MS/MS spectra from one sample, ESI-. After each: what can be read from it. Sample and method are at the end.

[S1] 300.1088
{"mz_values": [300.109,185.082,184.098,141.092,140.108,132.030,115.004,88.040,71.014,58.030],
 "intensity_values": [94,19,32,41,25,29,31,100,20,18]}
C13H18NO7-; most likely C13H19NO7 as [M-H]-. No structure assigned. Collision energy 27.5.
Assigned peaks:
- 300.109: C13H18NO7- precursor
- 185.082: C9H13O4-
- 184.098: C9H14NO3-
- 141.092: C8H13O2-
- 140.108: C8H14NO-
- 132.030: C4H6NO4-
- 115.004: C4H3O4-
- 88.040: C3H6NO2-
- 71.014: C3H3O2-
- 58.030: C2H4NO-

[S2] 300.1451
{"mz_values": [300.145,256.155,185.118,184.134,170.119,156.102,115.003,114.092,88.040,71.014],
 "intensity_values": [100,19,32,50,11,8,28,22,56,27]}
Composition C14H22NO6-; not identified further. Likely class: Carboxylic acids and derivatives. Collision energy 27.5.
Assigned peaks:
- 300.145: C14H22NO6- precursor
- 256.155: C13H22NO4- loss of CO2
- 185.118: C10H17O3-
- 184.134: C10H18NO2-
- 170.119: C9H16NO2-
- 156.102: C8H14NO2-
- 115.003: C4H3O4-
- 114.092: C6H12NO-
- 88.040: C3H6NO2-
- 71.014: C3H3O2-

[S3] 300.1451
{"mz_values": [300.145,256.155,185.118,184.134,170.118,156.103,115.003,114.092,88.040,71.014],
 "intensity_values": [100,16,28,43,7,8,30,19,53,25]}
Composition C14H22NO6-; not identified further. Collision energy 27.5.
Assigned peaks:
- 300.145: C14H22NO6- precursor
- 256.155: C13H22NO4- loss of CO2
- 185.118: C10H17O3-
- 184.134: C10H18NO2-
- 170.118: C9H16NO2-
- 156.103: C8H14NO2-
- 115.003: C4H3O4-
- 114.092: C6H12NO-
- 88.040: C3H6NO2-
- 71.014: C3H3O2-

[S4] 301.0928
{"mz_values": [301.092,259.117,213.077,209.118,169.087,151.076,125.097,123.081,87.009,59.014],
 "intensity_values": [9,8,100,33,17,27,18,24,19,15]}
C13H17O8-; most likely C13H18O8 as [M-H]-. No structure assigned. Collision energy 27.5.
Assigned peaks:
- 301.092: C13H17O8- precursor
- 213.077: C10H13O5- loss of C3H4O3
- 169.087: C9H13O3-
- 151.076: C9H11O2-
- 125.097: C8H13O-
- 123.081: C8H11O-
- 87.009: C3H3O3-
- 59.014: C2H3O2-

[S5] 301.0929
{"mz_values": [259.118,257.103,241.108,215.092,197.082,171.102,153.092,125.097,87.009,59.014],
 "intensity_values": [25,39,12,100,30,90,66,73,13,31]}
C13H17O8-; most likely C13H18O8 as [M-H]-. No structure assigned. Collision energy 27.5.
Assigned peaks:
- 257.103: C12H17O6- loss of CO2
- 215.092: C10H15O5- loss of C3H2O3
- 197.082: C10H13O4-
- 171.102: C9H15O3-
- 153.092: C9H13O2-
- 125.097: C8H13O-
- 87.009: C3H3O3-
- 59.014: C2H3O2-

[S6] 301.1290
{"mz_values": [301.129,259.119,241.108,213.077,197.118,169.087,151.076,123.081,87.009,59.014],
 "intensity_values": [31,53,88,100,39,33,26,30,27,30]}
Composition C14H21O7-; not identified further. Collision energy 27.5.
Assigned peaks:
- 301.129: C14H21O7- precursor
- 259.119: C12H19O6- loss of C2H2O
- 241.108: C12H17O5- loss of C2H4O2
- 213.077: C10H13O5- loss of C4H8O2
- 197.118: C11H17O3-
- 169.087: C9H13O3-
- 151.076: C9H11O2-
- 123.081: C8H11O-
- 87.009: C3H3O3-
- 59.014: C2H3O2-

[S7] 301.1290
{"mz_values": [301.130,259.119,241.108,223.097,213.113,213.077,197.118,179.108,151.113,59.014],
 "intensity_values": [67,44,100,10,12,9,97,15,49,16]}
Composition C14H21O7-; not identified further. Collision energy 27.5.
Assigned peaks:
- 301.130: C14H21O7- precursor
- 259.119: C12H19O6- loss of C2H2O
- 241.108: C12H17O5- loss of C2H4O2
- 223.097: C12H15O4- loss of C2H6O3
- 213.113: C11H17O4- loss of C3H4O3
- 213.077: C10H13O5- loss of C4H8O2
- 197.118: C11H17O3-
- 179.108: C11H15O2-
- 151.113: C10H15O-
- 59.014: C2H3O2-

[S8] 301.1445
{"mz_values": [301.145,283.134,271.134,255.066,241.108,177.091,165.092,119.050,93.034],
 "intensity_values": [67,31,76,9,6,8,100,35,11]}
C18H21O4-; most likely C18H22O4 as [M-H]-. No structure assigned. Collision energy 27.5.
Assigned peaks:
- 301.145: C18H21O4- precursor
- 283.134: C18H19O3- loss of H2O
- 271.134: C17H19O3- loss of CH2O
- 165.092: C10H13O2-
- 119.050: C8H7O-
- 93.034: C6H5O-
Candidates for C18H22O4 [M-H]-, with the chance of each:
- OCCCc1ccc(O)c(-c2cc(CCCO)ccc2O)c1 (in silico) (0.04)
- Enterodiol, OCC(Cc1cccc(O)c1)C(CO)Cc1cccc(O)c1 (0.03)
- 2,3-bis[(4-hydroxyphenyl)methyl]butane-1,4-diol, OCC(Cc1ccc(O)cc1)C(CO)Cc1ccc(O)cc1 (0.03)
- none of these (0.90)

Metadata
Organism listed for the study: Selaginella moellendorffii
Acquired on: Q Exactive
Dataset: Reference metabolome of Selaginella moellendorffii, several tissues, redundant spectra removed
